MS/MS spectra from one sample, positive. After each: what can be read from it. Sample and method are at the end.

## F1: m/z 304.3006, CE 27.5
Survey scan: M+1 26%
- 58.066,9 (C3H8N+)
- 82.066,1 (C5H8N+)
- 90.977,3
- 91.055,31 (C7H7+)
- 96.964,12
- 111.117,1 (C8H15+)
- 164.921,1
- 182.118,11
- 212.238,23 (C14H30N+ (loss of C7H8))
- 228.807,2
- 269.734,1
- 278.349,1
- 304.300,100 (precursor)
What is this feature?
Benzododecinium, CCCCCCCCCCCC[N+](C)(C)Cc1ccccc1 or a close isomer (C21H38N, [M]+). Class: Benzene and substituted derivatives. Estimated probability 0.97. It comes off at 2068 s.
Possible structures for C21H38N [M]+ (probability): 0.97 Benzododecinium, CCCCCCCCCCCC[N+](C)(C)Cc1ccccc1; 0.03 none of these

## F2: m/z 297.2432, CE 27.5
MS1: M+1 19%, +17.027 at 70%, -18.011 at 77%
- 57.071,50 (C4H9+)
- 67.055,48 (C5H7+)
- 69.071,35 (C5H9+)
- 71.086,53 (C5H11+)
- 81.071,65 (C6H9+)
- 83.086,26 (C6H11+)
- 85.102,24 (C6H13+)
- 89.060,36
- 93.070,24 (C7H9+)
- 95.086,100 (C7H11+)
- 96.963,75
- 97.065,26 (C6H9O+)
- 98.919,27
- 105.070,20 (C8H9+)
- 107.086,33 (C8H11+)
- 109.065,24 (C7H9O+)
- 109.102,79 (C8H13+)
- 111.081,19 (C7H11O+)
- 113.060,18 (C6H9O2+)
- 119.086,23 (C9H11+)
- 121.102,69 (C9H13+)
- 123.081,20 (C8H11O+)
- 123.117,46 (C9H15+)
- 135.117,52 (C10H15+)
- 145.101,20 (C11H13+)
- 164.921,34
- 166.917,50
- 226.952,18
- 232.928,30
- 233.228,20 (C17H29+ (loss of CH2O2 + H2O))
- 243.211,22 (C18H27+ (loss of 3 H2O))
- 250.939,45
- 261.222,51 (C18H29O+ (loss of 2 H2O))
- 274.976,33
- 279.232,77 (C18H31O2+ (loss of H2O))
- 292.986,34
Best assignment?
Composition C18H33O3+; not identified further. Estimated probability 1.00. It comes off at 2069 s.

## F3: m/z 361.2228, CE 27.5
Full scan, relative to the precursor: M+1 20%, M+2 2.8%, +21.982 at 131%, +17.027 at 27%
- 129.019,100 (C5H5O4+)
- 157.014,7 (C6H5O5+)
- 185.081,47 (C9H13O4+)
- 245.139,8
Best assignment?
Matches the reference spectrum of Tributyl citrate. Formula C18H32O7, ion [M+H]+, structure CCCCOC(=O)CC(O)(CC(=O)OCCCC)C(=O)OCCCC. Compound class: Organic acids and derivatives / Carboxylic acids and derivatives. It comes off at 2070 s.

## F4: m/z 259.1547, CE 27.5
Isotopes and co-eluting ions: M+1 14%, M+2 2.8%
- 129.019,100 (C5H5O4+)
- 259.152,8 (precursor)
Best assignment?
C13H23O5+; most likely C13H22O5 as [M+H]+. No structure assigned. Class: Keto acids and derivatives. Estimated probability 0.97. It comes off at 2070 s.
Possible structures for C13H22O5 [M+H]+ (probability): 0.07 bis(2-methylpropyl) 3-oxopentanedioate, CC(C)COC(=O)CC(=O)CC(=O)OCC(C)C; 0.07 dibutyl 3-oxopentanedioate, CCCCOC(=O)CC(=O)CC(=O)OCCCC; 0.06 dibutyl 2-acetylpropanedioate, CCCCOC(=O)C(C(C)=O)C(=O)OCCCC; 0.05 bis(2-methylpropyl) 2-acetylpropanedioate, CC(=O)C(C(=O)OCC(C)C)C(=O)OCC(C)C; 0.75 none of these

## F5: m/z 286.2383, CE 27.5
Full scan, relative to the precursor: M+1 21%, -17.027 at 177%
- 55.055,9 (C4H7+)
- 57.071,16 (C4H9+)
- 58.066,20
- 63.932,10
- 66.005,97
- 67.055,15 (C5H7+)
- 80.949,12
- 81.071,30 (C6H9+)
- 85.102,15 (C6H13+)
- 95.086,20 (C7H11+)
- 96.964,44
- 97.066,13 (C6H9O+)
- 109.102,16 (C8H13+)
- 113.097,12 (C7H13O+)
- 121.102,15 (C9H13+)
- 123.080,12 (C8H11O+)
- 123.117,17 (C9H15+)
- 131.107,13 (C7H15O2+)
- 141.128,15 (C9H17O+)
- 149.097,12 (C10H13O+)
- 164.921,17
- 166.917,13
- 174.967,10
- 182.929,10
- 205.196,14 (C15H25+ (loss of CH7NO3))
- 223.206,37 (C15H27O+ (loss of CH5NO2))
- 226.181,37 (C13H24NO2+ (loss of C3H8O))
- 233.154,11
- 233.190,35 (C16H25O+ (loss of 2 H2O + NH3))
- 251.201,100 (C16H27O2+ (loss of H2O + NH3))
- 269.212,35 (C16H29O3+ (loss of NH3))
- 270.118,10
Identity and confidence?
Composition C16H32NO3+; not identified further. Estimated probability 0.94. It comes off at 2071 s.

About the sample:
Species: Homo sapiens
Mass spectrometer: Thermo Q Exactive Orbitrap
Preparation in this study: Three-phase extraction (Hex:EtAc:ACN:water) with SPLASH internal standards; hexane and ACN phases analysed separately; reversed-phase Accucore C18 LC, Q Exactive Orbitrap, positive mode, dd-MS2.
Sample: clinical group: healthy; material: adipose tissue; extract: acetonitrile phase (polar lipids); chromatography: Reversed phase; Thermo Accucore C18 (150 x 2.1mm,2.6um); sample source: Gluteal WAT
Study: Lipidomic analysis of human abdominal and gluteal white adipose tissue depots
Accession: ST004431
